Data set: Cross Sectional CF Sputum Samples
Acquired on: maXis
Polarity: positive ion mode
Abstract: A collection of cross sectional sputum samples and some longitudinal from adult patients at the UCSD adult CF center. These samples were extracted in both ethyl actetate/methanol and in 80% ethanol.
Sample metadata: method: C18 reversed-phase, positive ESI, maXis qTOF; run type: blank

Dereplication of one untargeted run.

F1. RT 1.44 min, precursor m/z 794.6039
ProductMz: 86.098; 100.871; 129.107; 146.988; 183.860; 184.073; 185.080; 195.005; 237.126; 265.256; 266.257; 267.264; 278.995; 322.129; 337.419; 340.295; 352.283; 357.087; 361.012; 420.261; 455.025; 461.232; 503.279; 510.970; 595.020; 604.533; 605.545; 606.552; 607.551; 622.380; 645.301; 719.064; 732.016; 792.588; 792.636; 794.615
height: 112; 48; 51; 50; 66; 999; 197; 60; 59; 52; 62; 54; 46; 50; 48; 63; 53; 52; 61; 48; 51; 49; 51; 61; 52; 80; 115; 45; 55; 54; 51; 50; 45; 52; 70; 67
ion: -; -; -; -; -; C5H15NO4P+; C9H13O4+; C5H8O6P+; -; -; -; -; -; -; -; -; C21H38NO3+; -; -; -; -; -; -; -; -; C38H70NO4+; -; -; -; -; -; -; -; -; -; -
Call: Level 3: PC O-38:5 | C46H84NO7P | [M+H]+.

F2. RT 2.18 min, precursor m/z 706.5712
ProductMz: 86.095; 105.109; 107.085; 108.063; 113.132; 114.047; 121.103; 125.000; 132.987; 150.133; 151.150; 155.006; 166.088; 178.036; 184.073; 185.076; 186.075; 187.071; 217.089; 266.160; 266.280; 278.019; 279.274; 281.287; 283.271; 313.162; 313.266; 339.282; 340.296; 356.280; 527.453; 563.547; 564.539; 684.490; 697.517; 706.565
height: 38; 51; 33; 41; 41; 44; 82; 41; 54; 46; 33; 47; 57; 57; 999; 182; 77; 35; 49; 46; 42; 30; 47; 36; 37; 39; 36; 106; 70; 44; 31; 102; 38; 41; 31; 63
ion: -; -; -; -; C8H17+; -; -; C2H6O4P+; -; -; -; -; -; -; C5H15NO4P+; -; -; -; -; -; -; -; -; -; -; -; -; -; -; C20H38NO4+; -; -; -; -; -; -
Call: ether phosphatidylcholine; PC O-31:0; C39H80NO7P; [M+H]+.

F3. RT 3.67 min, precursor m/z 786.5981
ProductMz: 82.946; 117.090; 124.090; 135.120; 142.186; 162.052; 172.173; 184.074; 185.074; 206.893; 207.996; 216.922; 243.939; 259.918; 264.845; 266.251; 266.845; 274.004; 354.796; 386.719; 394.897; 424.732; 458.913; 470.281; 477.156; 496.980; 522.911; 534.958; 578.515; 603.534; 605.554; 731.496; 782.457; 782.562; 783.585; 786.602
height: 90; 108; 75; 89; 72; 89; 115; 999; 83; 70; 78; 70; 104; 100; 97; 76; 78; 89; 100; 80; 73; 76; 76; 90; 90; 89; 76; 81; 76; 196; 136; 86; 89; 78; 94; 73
ion: -; C6H13O2+; -; -; -; -; -; C5H15NO4P+; -; -; -; -; -; -; -; -; -; -; -; -; -; -; -; -; -; -; -; -; C36H68NO4+; C39H71O4+; -; -; -; -; -; C44H85NO8P+ precursor
Call: Lipid: PC 36:2 (C44H84NO8P, [M+H]+).

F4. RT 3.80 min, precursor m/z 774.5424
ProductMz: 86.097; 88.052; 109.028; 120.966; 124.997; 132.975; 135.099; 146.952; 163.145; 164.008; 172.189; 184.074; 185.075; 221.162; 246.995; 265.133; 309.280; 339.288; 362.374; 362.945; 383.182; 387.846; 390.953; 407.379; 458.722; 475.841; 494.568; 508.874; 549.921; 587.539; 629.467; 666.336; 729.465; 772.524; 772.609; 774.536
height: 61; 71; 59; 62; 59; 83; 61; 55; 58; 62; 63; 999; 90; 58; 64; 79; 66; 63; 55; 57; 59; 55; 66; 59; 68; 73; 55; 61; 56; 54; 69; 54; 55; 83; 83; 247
ion: C5H12N+; -; C6H5O2+; -; -; -; -; -; -; -; -; C5H15NO4P+; -; -; -; -; C20H37O2+; C21H39O3+; -; -; -; -; -; -; -; -; -; -; -; C39H71O3+; C39H66O4P+; -; -; -; -; C45H77NO7P+ precursor
Call: Tentative composition C45H77NO7P+. Likely class: Glycerophospholipids. Confidence 0.82.
